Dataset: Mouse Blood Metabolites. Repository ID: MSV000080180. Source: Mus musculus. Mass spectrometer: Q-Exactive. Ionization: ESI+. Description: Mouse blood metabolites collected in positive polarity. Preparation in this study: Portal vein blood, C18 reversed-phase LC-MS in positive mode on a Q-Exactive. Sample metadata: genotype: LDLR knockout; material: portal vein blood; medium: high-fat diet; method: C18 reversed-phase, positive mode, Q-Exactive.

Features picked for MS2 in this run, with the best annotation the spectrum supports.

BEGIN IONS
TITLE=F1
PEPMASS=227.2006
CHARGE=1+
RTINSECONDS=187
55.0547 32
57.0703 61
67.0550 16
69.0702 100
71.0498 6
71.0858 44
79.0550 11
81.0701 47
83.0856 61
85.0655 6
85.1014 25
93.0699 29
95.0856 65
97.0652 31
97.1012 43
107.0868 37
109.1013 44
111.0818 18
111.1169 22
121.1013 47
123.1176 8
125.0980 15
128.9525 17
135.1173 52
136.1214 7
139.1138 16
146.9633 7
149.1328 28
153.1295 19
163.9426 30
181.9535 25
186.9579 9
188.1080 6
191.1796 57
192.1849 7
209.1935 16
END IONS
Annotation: Ion formula C14H27O2+; adduct and structure open. Estimated probability 1.00.
Peaks:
  55.0547 C4H7+ loss of C10H20O2
  57.0703 C4H9+ loss of C10H18O2
  67.0550 C5H7+ loss of C9H20O2
  69.0702 C5H9+ loss of C9H18O2
  71.0498 C4H7O+ loss of C10H20O
  71.0858 C5H11+ loss of C9H16O2
  79.0550 C6H7+ loss of C8H20O2
  81.0701 C6H9+ loss of C8H18O2
  83.0856 C6H11+ loss of C8H16O2
  85.0655 C5H9O+ loss of C9H18O
  85.1014 C6H13+ loss of C8H14O2
  93.0699 C7H9+ loss of C7H18O2
  95.0856 C7H11+ loss of C7H16O2
  97.0652 C6H9O+ loss of C8H18O
  97.1012 C7H13+ loss of C7H14O2
  109.1013 C8H13+ loss of C6H14O2
  111.1169 C8H15+ loss of C6H12O2
  121.1013 C9H13+ loss of C5H14O2
  123.1176 C9H15+ loss of C5H12O2
  149.1328 C11H17+ loss of C3H10O2
  191.1796 C14H23+ loss of 2 H2O

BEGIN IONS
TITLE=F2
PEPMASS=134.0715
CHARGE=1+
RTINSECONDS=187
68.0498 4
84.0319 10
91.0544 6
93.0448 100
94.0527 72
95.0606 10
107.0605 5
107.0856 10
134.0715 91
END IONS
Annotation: Ion formula C7H8N3+; adduct and structure open. Estimated probability 1.00.
Peaks:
  68.0498 C4H6N+ loss of C3H2N2
  93.0448 C5H5N2+ loss of C2H3N
  94.0527 C5H6N2+•
  95.0606 C5H7N2+ loss of C2HN
  107.0605 C6H7N2+ loss of HCN
  134.0715 precursor

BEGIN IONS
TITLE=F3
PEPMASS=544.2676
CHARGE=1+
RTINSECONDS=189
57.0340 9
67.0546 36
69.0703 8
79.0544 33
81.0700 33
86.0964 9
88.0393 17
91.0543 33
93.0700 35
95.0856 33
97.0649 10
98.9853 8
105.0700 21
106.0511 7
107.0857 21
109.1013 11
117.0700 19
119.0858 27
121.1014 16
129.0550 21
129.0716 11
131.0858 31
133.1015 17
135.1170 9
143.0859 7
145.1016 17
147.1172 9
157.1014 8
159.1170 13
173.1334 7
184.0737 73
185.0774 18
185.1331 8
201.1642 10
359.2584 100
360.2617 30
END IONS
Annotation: Lipid LPS 20:5 (C26H42NO9P, [M+H]+); chains and positions are not fixed. Estimated probability 0.91.
Peaks:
  57.0340 C3H5O+
  67.0546 C5H7+
  69.0703 C5H9+
  79.0544 C6H7+
  81.0700 C6H9+
  86.0964 C5H12N+
  88.0393 C3H6NO2+
  91.0543 C7H7+
  93.0700 C7H9+
  95.0856 C7H11+
  97.0649 C6H9O+
  98.9853 H4O4P+
  105.0700 C8H9+
  107.0857 C8H11+
  109.1013 C8H13+
  117.0700 C9H9+
  119.0858 C9H11+
  121.1014 C9H13+
  129.0550 C6H9O3+
  131.0858 C10H11+
  133.1015 C10H13+
  135.1170 C10H15+
  143.0859 C11H11+
  145.1016 C11H13+
  147.1172 C11H15+
  157.1014 C12H13+
  159.1170 C12H15+
  173.1334 C13H17+
  184.0737 C5H15NO4P+
  185.1331 C14H17+
  201.1642 C15H21+
  359.2584 C23H35O3+ loss of C3H8NO6P
